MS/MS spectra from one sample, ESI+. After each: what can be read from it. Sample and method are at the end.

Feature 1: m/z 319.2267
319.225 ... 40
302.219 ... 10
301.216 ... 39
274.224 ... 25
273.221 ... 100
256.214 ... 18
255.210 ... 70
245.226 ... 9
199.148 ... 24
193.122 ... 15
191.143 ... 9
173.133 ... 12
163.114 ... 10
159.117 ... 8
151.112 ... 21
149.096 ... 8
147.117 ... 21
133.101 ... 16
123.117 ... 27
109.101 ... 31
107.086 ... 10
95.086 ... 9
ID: Ion formula C20H31O3+; adduct and structure open. Class: Prenol lipids. Confidence 1.00. Elutes at 4.8 min.
Peaks: m/z 319.225 C20H31O3+ precursor; m/z 301.216 C20H29O2+ loss of H2O; m/z 273.221 C19H29O+ loss of CH2O2; m/z 255.210 C19H27+ loss of CH2O2 + H2O; m/z 245.226 C18H29+ loss of C2H2O3; m/z 199.148 C15H19+; m/z 193.122 C12H17O2+; m/z 191.143 C13H19O+; m/z 173.133 C13H17+; m/z 159.117 C12H15+; m/z 151.112 C10H15O+; m/z 149.096 C10H13O+; m/z 147.117 C11H15+; m/z 123.117 C9H15+; m/z 109.101 C8H13+; m/z 107.086 C8H11+; m/z 95.086 C7H11+

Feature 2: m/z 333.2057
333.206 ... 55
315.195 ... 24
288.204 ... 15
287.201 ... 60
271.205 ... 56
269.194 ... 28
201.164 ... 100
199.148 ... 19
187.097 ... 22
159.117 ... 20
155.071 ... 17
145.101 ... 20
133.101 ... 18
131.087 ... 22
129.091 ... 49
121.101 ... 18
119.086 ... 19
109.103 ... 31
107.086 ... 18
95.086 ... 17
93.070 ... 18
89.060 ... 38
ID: Ion formula C20H29O4+; adduct and structure open. Confidence 0.99. Elutes at 5.1 min.
Peaks: m/z 333.206 C20H29O4+ precursor; m/z 315.195 C20H27O3+ loss of H2O; m/z 287.201 C19H27O2+ loss of CH2O2; m/z 271.205 C19H27O+ loss of CH2O3; m/z 201.164 C15H21+; m/z 199.148 C15H19+; m/z 187.097 C9H15O4+; m/z 159.117 C12H15+; m/z 145.101 C11H13+; m/z 129.091 C7H13O2+; m/z 121.101 C9H13+; m/z 119.086 C9H11+; m/z 109.103 C8H13+; m/z 107.086 C8H11+; m/z 95.086 C7H11+; m/z 93.070 C7H9+

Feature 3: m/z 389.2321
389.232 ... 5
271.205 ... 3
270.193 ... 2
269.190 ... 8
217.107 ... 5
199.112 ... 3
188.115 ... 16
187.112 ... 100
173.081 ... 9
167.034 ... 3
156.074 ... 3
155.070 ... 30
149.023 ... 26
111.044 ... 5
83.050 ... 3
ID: C23H33O5+; most likely C23H32O5 as [M+H]+. No structure assigned. Class: Prenol lipids. Confidence 0.93. Elutes at 5.3 min.
Chance of each structure for C23H32O5 [M+H]+: CC(C)c1ccc2c(c1)C(=O)CC1C(C)(C(=O)OCC(O)CO)CCCC21C (in silico), p=0.06; CC(C)c1ccc2c(c1)C(=O)CC1C(C)(C(=O)OC(CO)CO)CCCC21C (in silico), p=0.04; something else, p=0.90
Peaks: m/z 389.232 C23H33O5+ precursor; m/z 269.190 C19H25O+; m/z 217.107 C10H17O5+; m/z 187.112 C13H15O+; m/z 173.081 C8H13O4+; m/z 149.023 C8H5O3+; m/z 111.044 C6H7O2+

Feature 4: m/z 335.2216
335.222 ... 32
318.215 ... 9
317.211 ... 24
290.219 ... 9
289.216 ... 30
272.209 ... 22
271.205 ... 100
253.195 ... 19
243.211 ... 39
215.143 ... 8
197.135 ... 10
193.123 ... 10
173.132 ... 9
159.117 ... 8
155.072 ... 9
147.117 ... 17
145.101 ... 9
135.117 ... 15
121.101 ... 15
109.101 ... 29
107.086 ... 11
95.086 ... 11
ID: C20H31O4+; most likely C20H30O4 as [M+H]+. No structure assigned. Confidence 0.79. Elutes at 4.7 min.
Chance of each structure for C20H30O4 [M+H]+: C=CC1(C)CC(O)C2(CCC3C(C)(C(=O)O)CCCC3(C)C2=O)C1, p=0.07; CC(C)C1(O)C=C2C(=O)CC3C(C)(C(=O)O)CCCC3(C)C2CC1, p=0.03; something else, p=0.90
Peaks: m/z 335.222 C20H31O4+ precursor; m/z 317.211 C20H29O3+ loss of H2O; m/z 289.216 C19H29O2+ loss of CH2O2; m/z 271.205 C19H27O+ loss of CH2O2 + H2O; m/z 253.195 C19H25+ loss of CH6O4; m/z 243.211 C18H27+ loss of C2H4O4; m/z 215.143 C15H19O+; m/z 193.123 C12H17O2+; m/z 173.132 C13H17+; m/z 159.117 C12H15+; m/z 147.117 C11H15+; m/z 145.101 C11H13+; m/z 135.117 C10H15+; m/z 121.101 C9H13+; m/z 109.101 C8H13+; m/z 107.086 C8H11+; m/z 95.086 C7H11+

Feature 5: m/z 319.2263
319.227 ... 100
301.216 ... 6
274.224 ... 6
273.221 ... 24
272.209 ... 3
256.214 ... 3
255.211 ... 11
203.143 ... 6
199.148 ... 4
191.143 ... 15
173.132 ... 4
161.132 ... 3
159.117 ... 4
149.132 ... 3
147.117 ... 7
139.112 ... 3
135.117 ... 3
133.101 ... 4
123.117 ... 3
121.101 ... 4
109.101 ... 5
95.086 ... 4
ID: Ion formula C20H31O3+; adduct and structure open. Confidence 1.00. Elutes at 5.9 min.
Peaks: m/z 319.227 C20H31O3+ precursor; m/z 301.216 C20H29O2+ loss of H2O; m/z 273.221 C19H29O+ loss of CH2O2; m/z 255.211 C19H27+ loss of CH2O2 + H2O; m/z 203.143 C14H19O+; m/z 199.148 C15H19+; m/z 191.143 C13H19O+; m/z 173.132 C13H17+; m/z 161.132 C12H17+; m/z 159.117 C12H15+; m/z 149.132 C11H17+; m/z 147.117 C11H15+; m/z 139.112 C9H15O+; m/z 135.117 C10H15+; m/z 123.117 C9H15+; m/z 121.101 C9H13+; m/z 109.101 C8H13+; m/z 95.086 C7H11+

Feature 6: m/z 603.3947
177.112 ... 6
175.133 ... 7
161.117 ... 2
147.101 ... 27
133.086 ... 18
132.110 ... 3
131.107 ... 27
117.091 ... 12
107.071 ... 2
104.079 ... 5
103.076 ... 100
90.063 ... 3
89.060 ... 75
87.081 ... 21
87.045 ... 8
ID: Ion formula probably C28H59O13+. Class: Organooxygen compounds. Confidence 0.79. Elutes at 3.8 min.
Peaks: m/z 177.112 C8H17O4+; m/z 175.133 C9H19O3+; m/z 147.101 C7H15O3+; m/z 131.107 C7H15O2+; m/z 117.091 C6H13O2+; m/z 103.076 C5H11O2+; m/z 89.060 C4H9O2+; m/z 87.081 C5H11O+; m/z 87.045 C4H7O2+

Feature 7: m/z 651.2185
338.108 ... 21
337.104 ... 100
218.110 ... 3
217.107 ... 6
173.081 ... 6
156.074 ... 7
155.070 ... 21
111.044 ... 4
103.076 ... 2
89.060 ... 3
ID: Ion formula C36H36NaO10+; adduct and structure open. Confidence 0.98. Elutes at 5.7 min.
Peaks: m/z 173.081 C8H13O4+

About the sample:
Source: Homo sapiens
Acquired on: Q Exactive
Study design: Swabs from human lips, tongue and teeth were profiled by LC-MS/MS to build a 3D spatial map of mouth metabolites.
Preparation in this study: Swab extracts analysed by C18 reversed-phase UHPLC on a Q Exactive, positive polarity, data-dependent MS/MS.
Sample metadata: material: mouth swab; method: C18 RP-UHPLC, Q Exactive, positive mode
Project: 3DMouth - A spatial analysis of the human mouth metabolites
